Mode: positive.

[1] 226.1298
Faint (0-15%): 72.044 86.096 91.054 141.102 163.098 208.061 208.097 209.104 212.040 | Moderate (15-50%): 191.093 [C9H11N4O+ loss of H2O + NH3] 208.120 [C9H14N5O+ loss of H2O] | Intense (50-100%): 181.109 [C8H13N4O+ loss of CH3NO] 226.130 [C9H16N5O2+ precursor]
Interpretation: Ion C9H16N5O2+, likely [M+H]+ of C9H15N5O2; structure open. tR 217 s.

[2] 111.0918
Faint (0-15%): 55.018 55.055 [C4H7+ loss of C2H4N2] 56.050 [C3H6N+ loss of C3H5N] 65.039 [C5H5+ loss of CH6N2] 67.054 [C5H7+ loss of CH4N2] 68.050 [C4H6N+ loss of C2H5N] 69.034 69.045 [C3H5N2+ loss of C3H6] 69.070 [C5H9+ loss of CH2N2] 70.065 [C4H8N+ loss of C2H3N] 78.995 83.049 83.061 [C4H7N2+ loss of C2H4] 83.086 91.054 93.045 93.070 97.008 | Intense (50-100%): 111.092 [C6H11N2+ precursor]
Interpretation: Ion formula C6H11N2+; adduct and structure open. tR 227 s.

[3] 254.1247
Faint (0-15%): 57.045 194.129 212.103 [C9H14N3O3+ loss of CH2N2] 223.083 [C9H11N4O3+ loss of CH5N] 236.128 237.135 240.072 | Moderate (15-50%): 195.113 237.098 [C10H13N4O3+ loss of NH3] | Intense (50-100%): 198.088 [C8H12N3O3+ loss of C2H4N2] 254.125 [C10H16N5O3+ precursor]
Interpretation: Ion C10H16N5O3+, likely [M+H]+ of C10H15N5O3; structure open. tR 240 s.

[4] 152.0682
Faint (0-15%): 57.034 [C3H5O+ loss of C3H6NNaO] 68.995 [CH2NaO2+ loss of C5H9N] 82.029 [C4H4NO+ loss of C2H7NaO] 84.056 90.948 96.006 102.035 104.031 104.964 105.964 110.060 [C6H8NO+ loss of H3NaO] 112.056 122.974 123.975 124.076 132.026 132.062 134.060 134.097 150.036 150.073 | Moderate (15-50%): 124.037 [C4H7NNaO2+ loss of C2H4] | Intense (50-100%): 152.068 [C6H11NNaO2+ precursor]
Interpretation: Ion formula C6H11NNaO2+; adduct and structure open. This ion alone may not settle the call. tR 246 s.

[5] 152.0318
Faint (0-15%): 68.995 [CH2NaO2+ loss of C4H5NO] 82.029 [C4H4NO+ loss of CH3NaO2] 84.056 96.006 102.035 104.031 104.964 105.964 110.060 112.056 122.974 123.975 124.076 134.060 134.097 135.042 135.092 150.036 150.073 | Moderate (15-50%): 57.034 [C3H5O+ loss of C2H2NNaO2] 132.026 132.062 | Intense (50-100%): 124.037 [C4H7NNaO2+ loss of CO] 152.032 [C5H7NNaO3+ precursor]
Interpretation: Ion formula C5H7NNaO3+; adduct and structure open. This ion alone may not settle the call. tR 247 s.

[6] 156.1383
Faint (0-15%): 55.054 57.034 [C3H5O+ loss of C6H13N] 69.070 [C5H9+ loss of C4H9NO] 72.045 [C3H6NO+ loss of C6H12] 83.049 [C5H7O+ loss of C4H11N] 95.086 [C7H11+ loss of C2H7NO] 96.081 [C6H10N+ loss of C3H8O] 97.065 [C6H9O+ loss of C3H9N] 102.973 110.060 110.072 110.097 [C7H12N+ loss of C2H6O] 114.055 124.076 126.091 127.051 128.070 128.107 [C7H14NO+ loss of C2H4] 132.906 138.055 138.092 138.128 [C9H16N+ loss of H2O] 139.075 139.112 [C9H15O+ loss of NH3] 141.025 | Intense (50-100%): 58.065 [C3H8N+ loss of C6H10O] 84.081 [C5H10N+ loss of C4H8O] 156.139 [C9H18NO+ precursor]
Interpretation: Ion formula C9H18NO+; adduct and structure open. tR 250 s.

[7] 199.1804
Faint (0-15%): 69.070 [C5H9+ loss of C6H14N2O] 71.049 81.070 83.086 [C6H11+ loss of C5H12N2O] 85.065 95.086 97.101 100.112 111.044 114.016 116.966 119.053 130.982 138.128 [C9H16N+ loss of C2H7NO] 144.998 156.139 158.977 159.013 171.117 181.066 181.098 182.079 184.969 184.993 | Moderate (15-50%): 100.076 [C5H10NO+ loss of C6H13N] 182.069 199.181 [C11H23N2O+ precursor] | Intense (50-100%): 74.097 [C4H12N+ loss of C7H11NO]
Interpretation: Ion C11H23N2O+, likely [M+H]+ of C11H22N2O; structure open. tR 250 s.
Structure candidates for C11H22N2O [M+H]+, most likely first: 3-cyclohexyl-1,1-diethylurea, CCN(CC)C(=O)NC1CCCCC1 (27%) | other (73%)

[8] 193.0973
Faint (0-15%): 81.070 [C6H9+ loss of C4H4N2O2] 86.096 93.070 95.086 96.045 98.060 [C5H8NO+ loss of C5H5NO] 107.086 [C8H11+ loss of C2H2N2O2] 116.963 119.086 [C9H11+ loss of CH2N2O2] 123.117 126.055 [C6H8NO2+ loss of C4H5N] 133.101 137.096 147.081 147.117 148.990 151.076 164.908 164.985 165.128 175.076 175.087 [C10H11N2O+ loss of H2O] 175.112 175.148 176.082 | Moderate (15-50%): 86.060 [C4H8NO+ loss of C6H5NO] 108.045 [C6H6NO+ loss of C4H7NO] | Intense (50-100%): 193.097 [C10H13N2O2+ precursor]
Interpretation: Ion formula C10H13N2O2+; adduct and structure open. tR 261 s.

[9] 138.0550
Faint (0-15%): 67.054 [C5H7+ loss of C2HNO2] 82.065 [C5H8N+ loss of C2O2] 93.070 94.065 [C6H8N+ loss of CO2] 95.050 [C6H7O+ loss of HNCO] 95.086 96.089 110.060 [C6H8NO+ loss of CO] 110.097 120.081 121.028 [C7H5O2+ loss of NH3] 123.068 | Intense (50-100%): 138.055 [C7H8NO2+ precursor]
Interpretation: Ion formula C7H8NO2+; adduct and structure open. tR 268 s.

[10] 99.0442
Faint (0-15%): 53.039 [C4H5+ loss of CH2O2] 55.018 [C3H3O+ loss of C2H4O] 55.054 [C4H7+ loss of CO2] 56.050 57.034 [C3H5O+ loss of C2H2O] 58.065 62.929 66.938 76.889 79.054 80.940 81.034 [C5H5O+ loss of H2O] 82.032 82.042 93.890 | Moderate (15-50%): 81.070 | Intense (50-100%): 71.049 [C4H7O+ loss of CO] 99.044 [C5H7O2+ precursor]
Interpretation: Ion formula C5H7O2+; adduct and structure open. tR 279 s.
Structure candidates, most likely first: Levulinic acid, CC(=O)CCC(=O)O as [M+H-H2O]+ (30%) | 2-methylbut-2-enedial, CC(C=O)=CC=O as [M+H]+ (5%) | alpha-Angelica lactone, CC1=CCC(=O)O1 as [M+H]+ (3%) | other (62%)

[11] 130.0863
Faint (0-15%): 51.055 56.050 57.070 60.056 64.948 69.070 70.065 [C4H8N+ loss of C2H4O2] 74.060 74.096 84.044 [C4H6NO+ loss of C2H6O] 84.081 [C5H10N+ loss of CH2O2] 85.065 86.006 98.060 112.076 [C6H10NO+ loss of H2O] 112.112 113.044 127.028 | Moderate (15-50%): 130.086 [C6H12NO2+ precursor] | Intense (50-100%): 88.076 [C4H10NO+ loss of C2H2O]
Interpretation: Ion C6H12NO2+, likely [M+H]+ of C6H11NO2; structure open. tR 290 s.

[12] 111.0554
Faint (0-15%): 55.018 55.055 [C4H7+ loss of CN2O] 56.050 [C3H6N+ loss of C2HNO] 68.050 [C4H6N+ loss of HNCO] 69.070 84.045 [C4H6NO+ loss of HCN] 85.040 91.054 93.070 94.029 97.008 | Intense (50-100%): 69.045 [C3H5N2+ loss of C2H2O] 83.061 [C4H7N2+ loss of CO] 111.055 [C5H7N2O+ precursor]
Interpretation: Ion formula C5H7N2O+; adduct and structure open. tR 298 s.

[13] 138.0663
Faint (0-15%): 67.054 69.045 [C3H5N2+ loss of C3H3NO] 82.065 83.061 95.049 95.086 96.045 [C5H6NO+ loss of CH2N2] 96.081 97.040 110.060 110.097 120.044 120.081 121.028 123.068 | Moderate (15-50%): 138.066 [C6H8N3O+ precursor] | Intense (50-100%): 111.055 [C5H7N2O+ loss of HCN]
Interpretation: Ion formula C6H8N3O+; adduct and structure open. tR 298 s.

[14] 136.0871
Faint (0-15%): 91.054 95.049 105.034 108.081 109.011 118.065 | Moderate (15-50%): 94.065 [C6H8N+ loss of CH2N2] | Intense (50-100%): 119.061 [C7H7N2+ loss of NH3] 136.087 [C7H10N3+ precursor]
Interpretation: Ion formula C7H10N3+; adduct and structure open. tR 299 s.

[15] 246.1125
Faint (0-15%): 158.097 [C11H12N+ loss of C3H4O3] 168.081 [C12H10N+ loss of C2H6O3] 184.076 210.092 | Moderate (15-50%): 185.084 [C12H11NO+•] 186.092 [C12H12NO+ loss of C2H4O2] | Intense (50-100%): 246.113 [C14H16NO3+ precursor]
Interpretation: Ion formula C14H16NO3+; adduct and structure open. tR 299 s.

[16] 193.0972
Faint (0-15%): 56.050 81.070 93.070 95.086 105.070 107.086 108.045 [C6H6NO+ loss of C4H7NO] 109.101 [C8H13+ loss of C2N2O2] 119.085 123.081 126.055 [C6H8NO2+ loss of C4H5N] 133.101 135.117 137.060 147.081 147.117 148.990 149.096 151.075 162.055 [C9H8NO2+ loss of CH5N] 164.908 164.985 165.128 175.075 175.086 175.112 | Moderate (15-50%): 86.060 [C4H8NO+ loss of C6H5NO] | Intense (50-100%): 193.097 [C10H13N2O2+ precursor]
Interpretation: Ion formula C10H13N2O2+; adduct and structure open. tR 304 s.

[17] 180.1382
Faint (0-15%): 55.054 65.039 67.054 [C5H7+ loss of C6H11NO] 72.081 [C4H10N+ loss of C7H8O] 85.065 110.060 120.081 126.016 134.096 138.091 148.039 152.032 152.070 162.054 | Moderate (15-50%): 88.076 [C4H10NO+ loss of C7H8] 162.091 | Intense (50-100%): 91.054 [C7H7+ loss of C4H11NO] 180.138 [C11H18NO+ precursor]
Interpretation: Ion formula C11H18NO+; adduct and structure open. Likely class: Benzene and substituted derivatives. tR 305 s.

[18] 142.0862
Faint (0-15%): 55.054 [C4H7+ loss of C3H5NO2] 69.034 [C4H5O+ loss of C3H7NO] 74.060 [C3H8NO+ loss of C4H4O] 82.065 [C5H8N+ loss of C2H4O2] 83.086 [C6H11+ loss of CHNO2] 86.003 86.060 [C4H8NO+ loss of C3H4O] 96.081 [C6H10N+ loss of CH2O2] 97.102 98.097 [C6H12N+ loss of CO2] 100.076 [C5H10NO+ loss of C2H2O] 126.984 130.982 | Moderate (15-50%): 124.076 [C7H10NO+ loss of H2O] | Intense (50-100%): 142.087 [C7H12NO2+ precursor]
Interpretation: Ion formula C7H12NO2+; adduct and structure open. tR 306 s.
Structure candidates for C7H11NO2 [M+H]+, most likely first: 1-(2-oxopropyl)pyrrolidin-2-one, CC(=O)CN1CCCC1=O (33%) | other (67%)

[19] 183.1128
Faint (0-15%): 57.070 [C4H9+ loss of C5H6N2O2] 71.049 [C4H7O+ loss of C5H8N2O] 71.086 [C5H11+ loss of C4H4N2O2] 81.070 [C6H9+ loss of C3H6N2O2] 95.049 [C6H7O+ loss of C3H8N2O] 95.086 [C7H11+ loss of C2H4N2O2] 98.984 99.044 [C5H7O2+ loss of C4H8N2] 104.964 105.034 [C7H5O+ loss of C2H10N2O] 109.101 [C8H13+ loss of CH2N2O2] 122.060 [C7H8NO+ loss of C2H7NO] 123.044 [C7H7O2+ loss of C2H8N2] 123.080 [C8H11O+ loss of CH4N2O] 130.982 137.060 [C8H9O2+ loss of CH6N2] 137.096 138.128 139.087 [C7H11N2O+ loss of C2H4O] 144.998 151.073 165.066 165.091 165.102 [C9H13N2O+ loss of H2O] 166.087 [C9H12NO2+ loss of NH3] 169.035 171.013 | Intense (50-100%): 183.113 [C9H15N2O2+ precursor]
Interpretation: Ion formula C9H15N2O2+; adduct and structure open. tR 306 s.

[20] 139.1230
Faint (0-15%): 55.055 [C4H7+ loss of C4H8N2] 67.054 [C5H7+ loss of C3H8N2] 69.034 69.070 [C5H9+ loss of C3H6N2] 79.054 [C6H7+ loss of C2H8N2] 83.049 83.061 [C4H7N2+ loss of C4H8] 83.086 [C6H11+ loss of C2H4N2] 84.081 [C5H10N+ loss of C3H5N] 93.070 [C7H9+ loss of CH6N2] 95.061 [C5H7N2+ loss of C3H8] 95.086 [C7H11+ loss of CH4N2] 97.051 97.065 97.076 [C5H9N2+ loss of C3H6] 98.097 [C6H12N+ loss of C2H3N] 99.104 111.044 111.055 111.081 121.028 121.040 121.065 121.076 121.101 131.094 | Moderate (15-50%): 69.045 [C3H5N2+ loss of C5H10] | Intense (50-100%): 139.123 [C8H15N2+ precursor]
Interpretation: Ion formula C8H15N2+; adduct and structure open. tR 312 s.

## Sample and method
MS platform: Q Exactive HF
Study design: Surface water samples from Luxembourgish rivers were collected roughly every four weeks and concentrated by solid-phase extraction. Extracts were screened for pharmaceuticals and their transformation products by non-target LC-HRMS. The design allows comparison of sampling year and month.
Sample metadata: extract: solid-phase extraction (HLB disk), acetonitrile/water 10:90; material: river surface water; setting: river, Luxembourg monitoring; method: LC-HRMS Q Exactive HF, positive mode
Study: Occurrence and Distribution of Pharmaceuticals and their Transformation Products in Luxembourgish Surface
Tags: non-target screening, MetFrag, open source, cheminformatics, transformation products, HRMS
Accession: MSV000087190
